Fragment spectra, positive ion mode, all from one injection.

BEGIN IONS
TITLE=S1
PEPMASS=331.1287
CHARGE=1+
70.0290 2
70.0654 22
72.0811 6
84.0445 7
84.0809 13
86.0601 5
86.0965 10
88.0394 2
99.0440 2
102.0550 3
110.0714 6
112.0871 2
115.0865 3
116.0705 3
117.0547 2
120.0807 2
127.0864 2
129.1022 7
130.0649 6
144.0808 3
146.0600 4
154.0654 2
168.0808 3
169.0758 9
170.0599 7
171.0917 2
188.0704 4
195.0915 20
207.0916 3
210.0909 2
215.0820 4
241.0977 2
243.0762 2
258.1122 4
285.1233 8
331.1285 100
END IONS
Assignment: Tentative composition C17H19N2O5+. It comes off at 7.3 min.
Peaks:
  m/z 70.0290 C3H4NO+
  m/z 70.0654 C4H8N+
  m/z 72.0811 C4H10N+
  m/z 84.0445 C4H6NO+
  m/z 84.0809 C5H10N+
  m/z 86.0601 C4H8NO+
  m/z 86.0965 C5H12N+
  m/z 88.0394 C3H6NO2+
  m/z 99.0440 C5H7O2+
  m/z 102.0550 C4H8NO2+
  m/z 115.0865 C5H11N2O+
  m/z 116.0705 C5H10NO2+
  m/z 117.0547 C5H9O3+
  m/z 120.0807 C8H10N+
  m/z 127.0864 C6H11N2O+
  m/z 129.1022 C6H13N2O+
  m/z 130.0649 C9H8N+
  m/z 144.0808 C10H10N+
  m/z 146.0600 C9H8NO+
  m/z 154.0654 C11H8N+
  m/z 168.0808 C12H10N+
  m/z 169.0758 C11H9N2+
  m/z 170.0599 C11H8NO+
  m/z 171.0917 C11H11N2+
  m/z 188.0704 C11H10NO2+
  m/z 195.0915 C13H11N2+
  m/z 207.0916 C14H11N2+
  m/z 210.0909 C14H12NO+
  m/z 215.0820 C12H11N2O2+
  m/z 241.0977 C14H13N2O2+ loss of C3H6O3
  m/z 243.0762 C13H11N2O3+ loss of C4H8O2
  m/z 258.1122 C15H16NO3+ loss of C2H3NO2
  m/z 285.1233 C16H17N2O3+ loss of CH2O2
  m/z 331.1285 C17H19N2O5+ (precursor)

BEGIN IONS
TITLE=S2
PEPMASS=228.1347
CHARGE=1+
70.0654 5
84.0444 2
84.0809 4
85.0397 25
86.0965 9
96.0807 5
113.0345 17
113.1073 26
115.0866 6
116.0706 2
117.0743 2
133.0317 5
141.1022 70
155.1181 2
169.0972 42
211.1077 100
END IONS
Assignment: Likely formula C10H17N3O3 ([M+H]+, ion C10H18N3O3+). Likely class: Carboxylic acids and derivatives. It comes off at 7.3 min.
Peaks:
  m/z 70.0654 C4H8N+
  m/z 85.0397 C3H5N2O+
  m/z 86.0965 C5H12N+
  m/z 96.0807 C6H10N+
  m/z 113.0345 C4H5N2O2+
  m/z 113.1073 C6H13N2+
  m/z 115.0866 C5H11N2O+
  m/z 141.1022 C7H13N2O+ loss of C3H5NO2
  m/z 169.0972 C8H13N2O2+ loss of C2H5NO
  m/z 211.1077 C10H15N2O3+ loss of NH3
Chance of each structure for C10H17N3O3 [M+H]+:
  Cordycedipeptide A, CCC(C)C1NC(=O)C(CC(N)=O)NC1=O: 39%
  CC(C)CC1NC(=O)C(CC(N)=O)NC1=O: 20%
  something else: 41%

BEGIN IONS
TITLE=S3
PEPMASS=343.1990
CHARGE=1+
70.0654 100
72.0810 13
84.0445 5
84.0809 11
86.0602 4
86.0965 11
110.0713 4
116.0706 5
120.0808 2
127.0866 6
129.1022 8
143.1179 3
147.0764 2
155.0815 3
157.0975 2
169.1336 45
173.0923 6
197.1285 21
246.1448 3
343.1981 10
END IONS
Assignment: Likely formula C15H26N4O5 ([M+H]+, ion C15H27N4O5+). It comes off at 7.3 min.
Peaks:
  m/z 70.0654 C4H8N+
  m/z 72.0810 C4H10N+
  m/z 84.0445 C4H6NO+
  m/z 84.0809 C5H10N+
  m/z 86.0602 C4H8NO+
  m/z 86.0965 C5H12N+
  m/z 110.0713 C5H8N3+
  m/z 116.0706 C5H10NO2+
  m/z 127.0866 C6H11N2O+
  m/z 129.1022 C6H13N2O+
  m/z 169.1336 C9H17N2O+
  m/z 173.0923 C7H13N2O3+
  m/z 197.1285 C10H17N2O2+
  m/z 343.1981 C15H27N4O5+ (precursor)
Chance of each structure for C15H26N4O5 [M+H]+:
  CC(NC(=O)CNC(=O)C(NC(=O)C1CCCN1)C(C)C)C(=O)O (in silico): 19%
  something else: 81%

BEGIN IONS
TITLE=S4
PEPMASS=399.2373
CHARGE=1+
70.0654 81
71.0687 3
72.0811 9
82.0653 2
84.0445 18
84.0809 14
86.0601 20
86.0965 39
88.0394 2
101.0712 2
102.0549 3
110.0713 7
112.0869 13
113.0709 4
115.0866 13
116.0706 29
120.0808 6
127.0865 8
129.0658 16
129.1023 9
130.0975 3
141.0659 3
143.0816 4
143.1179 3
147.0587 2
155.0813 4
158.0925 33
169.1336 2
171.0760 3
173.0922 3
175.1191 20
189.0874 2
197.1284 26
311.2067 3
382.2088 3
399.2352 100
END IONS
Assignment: Pyroglutamylisoleucylarginine, CCC(C)C(NC(=O)C1CCC(=O)N1)C(=O)NC(CCCN=C(N)N)C(=O)O or a close isomer (C17H30N6O5, [M+H]+). Likely class: Polypeptides. It comes off at 7.3 min.
Peaks:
  m/z 70.0654 C4H8N+
  m/z 72.0811 C4H10N+
  m/z 84.0445 C4H6NO+
  m/z 84.0809 C5H10N+
  m/z 86.0601 C4H8NO+
  m/z 86.0965 C5H12N+
  m/z 102.0549 C4H8NO2+
  m/z 110.0713 C5H8N3+
  m/z 112.0869 C5H10N3+
  m/z 113.0709 C5H9N2O+
  m/z 115.0866 C5H11N2O+
  m/z 116.0706 C5H10NO2+
  m/z 120.0808 C8H10N+
  m/z 127.0865 C6H11N2O+
  m/z 129.0658 C5H9N2O2+
  m/z 129.1023 C6H13N2O+
  m/z 143.0816 C6H11N2O2+
  m/z 155.0813 C7H11N2O2+
  m/z 158.0925 C6H12N3O2+
  m/z 173.0922 C7H13N2O3+
  m/z 175.1191 C6H15N4O2+
  m/z 197.1284 C10H17N2O2+
  m/z 311.2067 C15H27N4O3+ loss of C2H4N2O2
  m/z 382.2088 C17H28N5O5+ loss of NH3
  m/z 399.2352 C17H31N6O5+ (precursor)
Chance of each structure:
  CC(C)CC(NC(=O)C1CCC(=O)N1)C(=O)NC(CCCN=C(N)N)C(=O)O as [M+H]+: 10%
  glutamylleucylarginine, CC(C)CC(NC(=O)C(N)CCC(=O)O)C(=O)NC(CCCN=C(N)N)C(=O)O as [M+H-H2O]+: 4%
  Pyroglutamylisoleucylarginine, CCC(C)C(NC(=O)C1CCC(=O)N1)C(=O)NC(CCCN=C(N)N)C(=O)O as [M+H]+: 4%
  something else: 82%

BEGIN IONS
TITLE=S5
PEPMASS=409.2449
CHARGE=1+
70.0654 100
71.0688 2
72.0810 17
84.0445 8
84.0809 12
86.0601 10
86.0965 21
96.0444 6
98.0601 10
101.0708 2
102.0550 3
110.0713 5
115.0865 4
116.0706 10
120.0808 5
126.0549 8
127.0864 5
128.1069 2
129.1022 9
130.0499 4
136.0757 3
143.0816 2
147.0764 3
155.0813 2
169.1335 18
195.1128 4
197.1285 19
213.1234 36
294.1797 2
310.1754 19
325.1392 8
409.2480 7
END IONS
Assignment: Likely formula C20H32N4O5 ([M+H]+, ion C20H33N4O5+). Likely class: Polypeptides. It comes off at 7.3 min.
Peaks:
  m/z 70.0654 C4H8N+
  m/z 72.0810 C4H10N+
  m/z 84.0445 C4H6NO+
  m/z 84.0809 C5H10N+
  m/z 86.0601 C4H8NO+
  m/z 86.0965 C5H12N+
  m/z 96.0444 C5H6NO+
  m/z 98.0601 C5H8NO+
  m/z 110.0713 C5H8N3+
  m/z 116.0706 C5H10NO2+
  m/z 120.0808 C8H10N+
  m/z 126.0549 C6H8NO2+
  m/z 127.0864 C6H11N2O+
  m/z 129.1022 C6H13N2O+
  m/z 169.1335 C9H17N2O+
  m/z 197.1285 C10H17N2O2+
  m/z 213.1234 C10H17N2O3+
  m/z 310.1754 C15H24N3O4+ loss of C5H9NO
  m/z 409.2480 C20H33N4O5+ (precursor)
Chance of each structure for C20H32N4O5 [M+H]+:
  CC(C)C(N)C(=O)N1CCCC1C(=O)N1CCCC1C(=O)N1CCCC1C(=O)O (in silico): 22%
  something else: 78%

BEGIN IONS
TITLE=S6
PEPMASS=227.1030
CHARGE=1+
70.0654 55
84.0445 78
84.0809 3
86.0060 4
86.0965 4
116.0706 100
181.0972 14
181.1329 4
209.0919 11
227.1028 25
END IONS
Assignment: [M+H]+, C10H14N2O4, O=C1CCC(C(=O)N2CCCC2C(=O)O)N1, PyroGlu-Pro [level 2]. Compound class: Organic acids and derivatives / Carboxylic acids and derivatives. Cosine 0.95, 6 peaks. It comes off at 7.4 min.
Peaks:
  m/z 70.0654 C4H8N+ pyrrolinium (proline/pyrrolidine immonium)
  m/z 84.0445 C4H6NO+ (piece *C1CCC(=O)N1)
  m/z 84.0809 C5H10N+
  m/z 116.0706 C5H10NO2+
  m/z 181.0972 C9H13N2O2+ loss of CH2O2
  m/z 209.0919 C10H13N2O3+ loss of H2O
  m/z 227.1028 C10H15N2O4+ (precursor)

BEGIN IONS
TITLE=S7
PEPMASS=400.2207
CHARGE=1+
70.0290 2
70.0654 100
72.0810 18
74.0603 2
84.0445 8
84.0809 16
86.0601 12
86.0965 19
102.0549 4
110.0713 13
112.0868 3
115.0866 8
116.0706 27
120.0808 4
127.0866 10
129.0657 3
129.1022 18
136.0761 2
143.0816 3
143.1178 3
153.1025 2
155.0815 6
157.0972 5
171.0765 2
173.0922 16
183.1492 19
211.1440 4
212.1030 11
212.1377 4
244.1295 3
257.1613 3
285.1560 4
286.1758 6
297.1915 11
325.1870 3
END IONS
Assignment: Likely formula C17H29N5O6 ([M+H]+, ion C17H30N5O6+). Likely class: Polypeptides. It comes off at 7.4 min.
Peaks:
  m/z 70.0654 C4H8N+
  m/z 72.0810 C4H10N+
  m/z 84.0445 C4H6NO+
  m/z 84.0809 C5H10N+
  m/z 86.0601 C4H8NO+
  m/z 86.0965 C5H12N+
  m/z 110.0713 C5H8N3+
  m/z 115.0866 C5H11N2O+
  m/z 116.0706 C5H10NO2+
  m/z 127.0866 C6H11N2O+
  m/z 129.1022 C6H13N2O+
  m/z 155.0815 C7H11N2O2+
  m/z 157.0972 C7H13N2O2+
  m/z 173.0922 C7H13N2O3+
  m/z 183.1492 C10H19N2O+
  m/z 212.1030 C9H14N3O3+
  m/z 286.1758 C13H24N3O4+
  m/z 297.1915 C14H25N4O3+

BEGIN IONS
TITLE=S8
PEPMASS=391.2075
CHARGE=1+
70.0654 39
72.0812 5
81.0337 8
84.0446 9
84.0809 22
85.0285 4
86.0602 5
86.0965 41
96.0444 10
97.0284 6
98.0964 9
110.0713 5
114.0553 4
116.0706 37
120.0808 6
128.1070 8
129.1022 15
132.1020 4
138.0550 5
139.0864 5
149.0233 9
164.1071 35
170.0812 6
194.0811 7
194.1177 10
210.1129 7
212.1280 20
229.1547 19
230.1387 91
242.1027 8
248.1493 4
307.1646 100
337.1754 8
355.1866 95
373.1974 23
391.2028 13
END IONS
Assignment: Likely formula C17H30N2O8 ([M+H]+, ion C17H31N2O8+). Likely class: Carboxylic acids and derivatives. It comes off at 7.5 min.
Peaks:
  m/z 70.0654 C4H8N+
  m/z 72.0812 C4H10N+
  m/z 81.0337 C5H5O+
  m/z 84.0446 C4H6NO+
  m/z 84.0809 C5H10N+
  m/z 85.0285 C4H5O2+
  m/z 86.0602 C4H8NO+
  m/z 86.0965 C5H12N+
  m/z 96.0444 C5H6NO+
  m/z 97.0284 C5H5O2+
  m/z 98.0964 C6H12N+
  m/z 116.0706 C5H10NO2+
  m/z 120.0808 C8H10N+
  m/z 128.1070 C7H14NO+
  m/z 129.1022 C6H13N2O+
  m/z 132.1020 C6H14NO2+
  m/z 138.0550 C7H8NO2+
  m/z 139.0864 C7H11N2O+
  m/z 149.0233 C8H5O3+
  m/z 164.1071 C10H14NO+
  m/z 170.0812 C8H12NO3+
  m/z 194.0811 C10H12NO3+
  m/z 194.1177 C11H16NO2+
  m/z 210.1129 C11H16NO3+
  m/z 212.1280 C11H18NO3+
  m/z 229.1547 C11H21N2O3+
  m/z 230.1387 C11H20NO4+
  m/z 242.1027 C11H16NO5+
  m/z 248.1493 C11H22NO5+
  m/z 307.1646 C16H23N2O4+ loss of CH8O4
  m/z 337.1754 C17H25N2O5+ loss of 3 H2O
  m/z 355.1866 C17H27N2O6+ loss of 2 H2O
  m/z 373.1974 C17H29N2O7+ loss of H2O
Chance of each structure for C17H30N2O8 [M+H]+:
  CC(C)CC(NCC(=O)C(O)C(O)C(O)CO)C(=O)N1CCCC1C(=O)O (in silico): 15%
  something else: 85%

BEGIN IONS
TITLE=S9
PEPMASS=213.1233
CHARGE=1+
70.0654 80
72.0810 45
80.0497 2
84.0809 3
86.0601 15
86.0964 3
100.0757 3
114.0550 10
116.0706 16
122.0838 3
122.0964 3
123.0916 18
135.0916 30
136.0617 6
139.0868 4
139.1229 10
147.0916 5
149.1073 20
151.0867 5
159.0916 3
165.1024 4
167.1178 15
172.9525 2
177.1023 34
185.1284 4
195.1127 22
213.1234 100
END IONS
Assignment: Ion formula C10H17N2O3+; adduct and structure open. It comes off at 7.5 min.
Peaks:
  m/z 70.0654 C4H8N+
  m/z 72.0810 C4H10N+
  m/z 86.0601 C4H8NO+
  m/z 114.0550 C5H8NO2+ loss of C5H9NO
  m/z 116.0706 C5H10NO2+ loss of C5H7NO
  m/z 123.0916 C7H11N2+ loss of C3H6O3
  m/z 135.0916 C8H11N2+ loss of C2H6O3
  m/z 139.0868 C7H11N2O+ loss of C3H6O2
  m/z 139.1229 C8H15N2+ loss of C2H2O3
  m/z 147.0916 C9H11N2+ loss of CH6O3
  m/z 149.1073 C9H13N2+ loss of CH2O2 + H2O
  m/z 151.0867 C8H11N2O+ loss of C2H6O2
  m/z 159.0916 C10H11N2+ loss of 3 H2O
  m/z 165.1024 C9H13N2O+ loss of CH4O2
  m/z 167.1178 C9H15N2O+ loss of CH2O2
  m/z 177.1023 C10H13N2O+ loss of 2 H2O
  m/z 185.1284 C9H17N2O2+ loss of CO
  m/z 195.1127 C10H15N2O2+ loss of H2O
  m/z 213.1234 C10H17N2O3+ (precursor)

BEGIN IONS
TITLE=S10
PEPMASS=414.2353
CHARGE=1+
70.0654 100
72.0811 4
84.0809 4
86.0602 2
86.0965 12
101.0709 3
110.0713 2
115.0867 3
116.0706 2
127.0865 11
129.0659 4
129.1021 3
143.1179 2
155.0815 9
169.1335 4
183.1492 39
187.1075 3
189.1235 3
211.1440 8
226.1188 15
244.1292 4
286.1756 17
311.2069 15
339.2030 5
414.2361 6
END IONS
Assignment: Likely formula C18H31N5O6 ([M+H]+, ion C18H32N5O6+). Likely class: Polypeptides. It comes off at 7.5 min.
Peaks:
  m/z 70.0654 C4H8N+
  m/z 84.0809 C5H10N+
  m/z 86.0965 C5H12N+
  m/z 127.0865 C6H11N2O+
  m/z 155.0815 C7H11N2O2+
  m/z 183.1492 C10H19N2O+
  m/z 211.1440 C11H19N2O2+
  m/z 226.1188 C10H16N3O3+
  m/z 244.1292 C10H18N3O4+
  m/z 286.1756 C13H24N3O4+
  m/z 311.2069 C15H27N4O3+
  m/z 339.2030 C16H27N4O4+ loss of C2H5NO2
  m/z 414.2361 C18H32N5O6+ (precursor)

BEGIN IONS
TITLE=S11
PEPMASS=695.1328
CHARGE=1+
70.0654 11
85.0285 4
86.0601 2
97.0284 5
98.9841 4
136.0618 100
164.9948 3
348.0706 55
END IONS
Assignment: Ion formula C20H29N10O14P2+; adduct and structure open. Likely class: Purine nucleotides. It comes off at 7.5 min.
Peaks:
  m/z 70.0654 C4H8N+
  m/z 97.0284 C5H5O2+
  m/z 98.9841 H4O4P+
  m/z 136.0618 C5H6N5+

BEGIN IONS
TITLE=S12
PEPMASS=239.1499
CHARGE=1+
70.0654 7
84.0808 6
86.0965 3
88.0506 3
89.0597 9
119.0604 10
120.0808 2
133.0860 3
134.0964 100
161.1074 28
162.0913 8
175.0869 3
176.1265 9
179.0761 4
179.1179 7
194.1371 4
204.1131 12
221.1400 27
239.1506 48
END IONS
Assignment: Ion formula C11H19N4O2+; adduct and structure open. It comes off at 7.5 min.
Peaks:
  m/z 70.0654 C4H8N+
  m/z 84.0808 C5H10N+
  m/z 119.0604 C7H7N2+
  m/z 134.0964 C9H12N+
  m/z 161.1074 C10H13N2+ loss of CH6N2O2
  m/z 162.0913 C10H12NO+ loss of CH7N3O
  m/z 179.1179 C10H15N2O+ loss of CH4N2O
  m/z 204.1131 C11H14N3O+ loss of H2O + NH3
  m/z 239.1506 C11H19N4O2+ (precursor)

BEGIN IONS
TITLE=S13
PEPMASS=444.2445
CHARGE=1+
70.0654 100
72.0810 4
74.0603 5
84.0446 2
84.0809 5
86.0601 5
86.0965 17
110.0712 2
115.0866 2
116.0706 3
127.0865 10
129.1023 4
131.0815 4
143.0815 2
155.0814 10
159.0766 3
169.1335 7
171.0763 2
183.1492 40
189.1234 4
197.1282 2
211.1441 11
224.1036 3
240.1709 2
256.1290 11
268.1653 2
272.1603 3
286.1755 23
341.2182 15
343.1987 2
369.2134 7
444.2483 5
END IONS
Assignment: Likely formula C19H33N5O7 ([M+H]+, ion C19H34N5O7+). Likely class: Polypeptides. It comes off at 7.5 min.
Peaks:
  m/z 70.0654 C4H8N+
  m/z 72.0810 C4H10N+
  m/z 74.0603 C3H8NO+
  m/z 84.0809 C5H10N+
  m/z 86.0601 C4H8NO+
  m/z 86.0965 C5H12N+
  m/z 127.0865 C6H11N2O+
  m/z 155.0814 C7H11N2O2+
  m/z 169.1335 C9H17N2O+
  m/z 183.1492 C10H19N2O+
  m/z 211.1441 C11H19N2O2+
  m/z 256.1290 C11H18N3O4+
  m/z 286.1755 C13H24N3O4+
  m/z 341.2182 C16H29N4O4+
  m/z 369.2134 C17H29N4O5+ loss of C2H5NO2
  m/z 444.2483 C19H34N5O7+ (precursor)

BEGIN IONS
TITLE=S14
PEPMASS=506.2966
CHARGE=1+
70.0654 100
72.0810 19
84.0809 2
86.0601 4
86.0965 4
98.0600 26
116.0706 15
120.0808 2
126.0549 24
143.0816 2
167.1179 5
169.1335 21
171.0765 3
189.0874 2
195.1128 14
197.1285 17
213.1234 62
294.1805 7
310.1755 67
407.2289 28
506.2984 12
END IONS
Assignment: Likely formula C25H39N5O6 ([M+H]+, ion C25H40N5O6+). Likely class: Polypeptides. It comes off at 7.5 min.
Peaks:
  m/z 70.0654 C4H8N+
  m/z 72.0810 C4H10N+
  m/z 98.0600 C5H8NO+
  m/z 116.0706 C5H10NO2+
  m/z 126.0549 C6H8NO2+
  m/z 167.1179 C9H15N2O+
  m/z 169.1335 C9H17N2O+
  m/z 195.1128 C10H15N2O2+
  m/z 197.1285 C10H17N2O2+
  m/z 213.1234 C10H17N2O3+
  m/z 294.1805 C15H24N3O3+
  m/z 310.1755 C15H24N3O4+
  m/z 407.2289 C20H31N4O5+ loss of C5H9NO
  m/z 506.2984 C25H40N5O6+ (precursor)
Chance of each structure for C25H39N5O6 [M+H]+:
  CC(C)C(N)C(=O)N1CCCC1C(=O)N1CCCC1C(=O)N1CCCC1C(=O)N1CCCC1C(=O)O (in silico): 20%
  CC(C)C(NC(=O)C1CCCN1)C(=O)N1CCCC1C(=O)N1CCCC1C(=O)N1CCCC1C(=O)O (in silico): 3%
  something else: 77%

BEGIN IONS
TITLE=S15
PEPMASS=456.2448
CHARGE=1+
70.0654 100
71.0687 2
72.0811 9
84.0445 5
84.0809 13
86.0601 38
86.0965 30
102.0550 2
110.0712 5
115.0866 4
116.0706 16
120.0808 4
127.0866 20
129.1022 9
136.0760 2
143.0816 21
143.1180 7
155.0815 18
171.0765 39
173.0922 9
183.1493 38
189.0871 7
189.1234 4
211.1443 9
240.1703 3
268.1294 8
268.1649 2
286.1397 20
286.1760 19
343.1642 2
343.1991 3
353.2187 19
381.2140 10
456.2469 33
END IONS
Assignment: Likely formula C20H33N5O7 ([M+H]+, ion C20H34N5O7+). Likely class: Polypeptides. It comes off at 7.5 min.
Peaks:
  m/z 70.0654 C4H8N+
  m/z 72.0811 C4H10N+
  m/z 84.0445 C4H6NO+
  m/z 84.0809 C5H10N+
  m/z 86.0601 C4H8NO+
  m/z 86.0965 C5H12N+
  m/z 110.0712 C5H8N3+
  m/z 116.0706 C5H10NO2+
  m/z 120.0808 C8H10N+
  m/z 127.0866 C6H11N2O+
  m/z 129.1022 C6H13N2O+
  m/z 143.0816 C6H11N2O2+
  m/z 143.1180 C7H15N2O+
  m/z 155.0815 C7H11N2O2+
  m/z 171.0765 C7H11N2O3+
  m/z 173.0922 C7H13N2O3+
  m/z 183.1493 C10H19N2O+
  m/z 189.0871 C7H13N2O4+
  m/z 189.1234 C8H17N2O3+
  m/z 211.1443 C11H19N2O2+
  m/z 268.1294 C12H18N3O4+
  m/z 286.1397 C12H20N3O5+
  m/z 286.1760 C13H24N3O4+
  m/z 353.2187 C17H29N4O4+
  m/z 381.2140 C18H29N4O5+ loss of C2H5NO2
  m/z 456.2469 C20H34N5O7+ (precursor)

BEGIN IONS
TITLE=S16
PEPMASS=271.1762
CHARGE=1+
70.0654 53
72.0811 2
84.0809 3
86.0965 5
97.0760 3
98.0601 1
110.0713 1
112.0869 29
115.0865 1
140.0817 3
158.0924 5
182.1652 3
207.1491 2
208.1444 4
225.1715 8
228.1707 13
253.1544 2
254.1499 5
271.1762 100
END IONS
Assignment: Ion formula C12H23N4O3+; adduct and structure open. It comes off at 7.5 min.
Peaks:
  m/z 70.0654 C4H8N+
  m/z 84.0809 C5H10N+
  m/z 86.0965 C5H12N+
  m/z 97.0760 C5H9N2+
  m/z 112.0869 C5H10N3+
  m/z 140.0817 C6H10N3O+
  m/z 158.0924 C6H12N3O2+
  m/z 182.1652 C10H20N3+ loss of C2H3NO3
  m/z 208.1444 C11H18N3O+ loss of CH5NO2
  m/z 225.1715 C11H21N4O+ loss of CH2O2
  m/z 228.1707 C11H22N3O2+ loss of HNCO
  m/z 254.1499 C12H20N3O3+ loss of NH3
  m/z 271.1762 C12H23N4O3+ (precursor)

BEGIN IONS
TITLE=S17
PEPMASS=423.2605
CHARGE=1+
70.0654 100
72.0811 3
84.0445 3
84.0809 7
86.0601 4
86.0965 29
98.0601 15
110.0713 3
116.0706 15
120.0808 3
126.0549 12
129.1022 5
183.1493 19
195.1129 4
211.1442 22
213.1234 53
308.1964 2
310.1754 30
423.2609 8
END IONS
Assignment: Likely formula C21H34N4O5 ([M+H]+, ion C21H35N4O5+). Likely class: Polypeptides. It comes off at 7.6 min.
Peaks:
  m/z 70.0654 C4H8N+
  m/z 84.0809 C5H10N+
  m/z 86.0601 C4H8NO+
  m/z 86.0965 C5H12N+
  m/z 98.0601 C5H8NO+
  m/z 116.0706 C5H10NO2+
  m/z 126.0549 C6H8NO2+
  m/z 129.1022 C6H13N2O+
  m/z 183.1493 C10H19N2O+
  m/z 195.1129 C10H15N2O2+
  m/z 211.1442 C11H19N2O2+
  m/z 213.1234 C10H17N2O3+
  m/z 310.1754 C15H24N3O4+
  m/z 423.2609 C21H35N4O5+ (precursor)
Chance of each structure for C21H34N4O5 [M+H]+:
  CC(C)CC(N)C(=O)N1CCCC1C(=O)N1CCCC1C(=O)N1CCCC1C(=O)O (in silico): 12%
  CCC(C)C(N)C(=O)N1CCCC1C(=O)N1CCCC1C(=O)N1CCCC1C(=O)O (in silico): 9%
  something else: 79%

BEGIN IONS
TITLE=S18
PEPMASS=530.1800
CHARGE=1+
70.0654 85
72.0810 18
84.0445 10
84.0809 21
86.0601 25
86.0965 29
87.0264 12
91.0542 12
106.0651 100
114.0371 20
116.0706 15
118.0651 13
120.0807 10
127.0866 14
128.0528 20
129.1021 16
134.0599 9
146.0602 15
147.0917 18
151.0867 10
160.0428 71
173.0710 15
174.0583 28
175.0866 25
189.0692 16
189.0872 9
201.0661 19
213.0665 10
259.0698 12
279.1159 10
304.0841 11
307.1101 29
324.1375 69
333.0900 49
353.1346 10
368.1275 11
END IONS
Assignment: Likely formula C22H31N3O10S ([M+H]+, ion C22H32N3O10S+). Likely class: Carboxylic acids and derivatives. It comes off at 7.6 min.
Peaks:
  m/z 70.0654 C4H8N+
  m/z 72.0810 C4H10N+
  m/z 84.0445 C4H6NO+
  m/z 84.0809 C5H10N+
  m/z 86.0601 C4H8NO+
  m/z 86.0965 C5H12N+
  m/z 87.0264 C4H7S+
  m/z 91.0542 C7H7+
  m/z 106.0651 C7H8N+
  m/z 114.0371 C5H8NS+
  m/z 116.0706 C5H10NO2+
  m/z 118.0651 C8H8N+
  m/z 120.0807 C8H10N+
  m/z 127.0866 C6H11N2O+
  m/z 128.0528 C6H10NS+
  m/z 129.1021 C6H13N2O+
  m/z 134.0599 C8H8NO+
  m/z 146.0602 C9H8NO+
  m/z 147.0917 C9H11N2+
  m/z 151.0867 C8H11N2O+
  m/z 160.0428 C6H10NO2S+
  m/z 173.0710 C10H9N2O+
  m/z 174.0583 C7H12NO2S+
  m/z 175.0866 C10H11N2O+
  m/z 189.0872 C7H13N2O4+
  m/z 201.0661 C11H9N2O2+
  m/z 213.0665 C12H9N2O2+
  m/z 259.0698 C10H13NO7+•
  m/z 304.0841 C12H18NO6S+
  m/z 307.1101 C15H19N2O3S+
  m/z 324.1375 C15H22N3O3S+
  m/z 333.0900 C16H17N2O4S+
  m/z 353.1346 C16H21N2O7+
  m/z 368.1275 C16H22N3O5S+
Chance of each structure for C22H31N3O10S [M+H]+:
  CC1(C)SC(C(NC(=O)C(N)c2ccccc2)C(=O)OC2OC(CO)C(O)C(O)C2O)NC1C(=O)O (in silico): 15%
  something else: 85%

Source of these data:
Organism or sample type: Ampelomyces
Mass spectrometer: Q Exactive
Preparation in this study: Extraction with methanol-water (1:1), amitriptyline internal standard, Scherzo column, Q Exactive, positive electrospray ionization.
Sample metadata: extract: methanol-water (1:1); material: fungal Filtrate; method: Scherzo column, positive ESI, Q Exactive
Title: Tomato Endophyte Positive Mode
